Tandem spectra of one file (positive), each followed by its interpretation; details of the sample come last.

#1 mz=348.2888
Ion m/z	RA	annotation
348.289	29.15	C22H38NO2+ (precursor)
336.324	22.19
319.298	13.23
303.231	100.00	C20H31O2+
301.289	4.41
285.219	11.88	C20H29O+
267.209	10.07	C20H27+
243.210	4.06	C18H27+
201.125	4.53
183.115	4.79	C14H15+
175.146	6.97
169.101	3.99
151.096	7.70
131.086	3.80
Annotation: Ion formula C22H38NO2+; adduct and structure open. tR 122 s.

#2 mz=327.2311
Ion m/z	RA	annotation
327.231	100.00	C22H31O2+ (precursor)
171.116	18.30	C13H15+
167.081	12.05
145.103	28.08
141.067	5.54
133.104	24.21
133.099	21.52
131.086	47.29	C10H11+
129.069	68.85	C10H9+
121.100	35.91	C9H13+
117.069	74.22	C9H9+
79.055	8.29	C6H7+
57.079	3.52
Annotation: Ion formula C22H31O2+; adduct and structure open. tR 123 s.

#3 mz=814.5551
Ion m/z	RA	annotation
814.557	100.00	C42H82NNaO10P+ (precursor)
796.546	51.37	C42H80NNaO9P+
778.537	88.92
716.551	42.70	C38H80NNaO7P+
716.443	4.85	C35H68NNaO10P+
672.524	27.20
672.421	8.80	C33H64NNaO9P+
633.452	3.76
628.497	3.29
617.475	2.21
613.347	1.52
503.305	6.98
459.280	4.12
184.073	27.10
Annotation: Lipid PS 36:0 (C42H82NO10P, [M+Na]+); chains and positions are not fixed. tR 136 s.

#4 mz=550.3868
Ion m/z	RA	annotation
550.385	100.00	C28H57NO7P+ (precursor)
533.315	1.23
533.281	6.03
532.375	7.26	C28H55NO6P+
457.349	93.65
367.314	1.54
258.106	1.07
184.073	36.25	C5H15NO4P+
133.065	1.91
125.001	2.97
121.093	1.10
120.090	4.53
119.085	4.90	C9H11+
104.106	3.05
Annotation: Fragments are those of a lysophosphatidylcholine. Mass fits LPC 20:1, C28H56NO7P, as [M+H]+. tR 157 s.

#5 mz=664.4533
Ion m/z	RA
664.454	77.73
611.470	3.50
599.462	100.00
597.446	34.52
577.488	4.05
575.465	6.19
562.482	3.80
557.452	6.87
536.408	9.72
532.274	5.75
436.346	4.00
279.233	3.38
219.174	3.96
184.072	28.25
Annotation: Not annotated. tR 186 s.

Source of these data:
Sample origin: Homo sapiens
Run details: material: plasma
Dataset: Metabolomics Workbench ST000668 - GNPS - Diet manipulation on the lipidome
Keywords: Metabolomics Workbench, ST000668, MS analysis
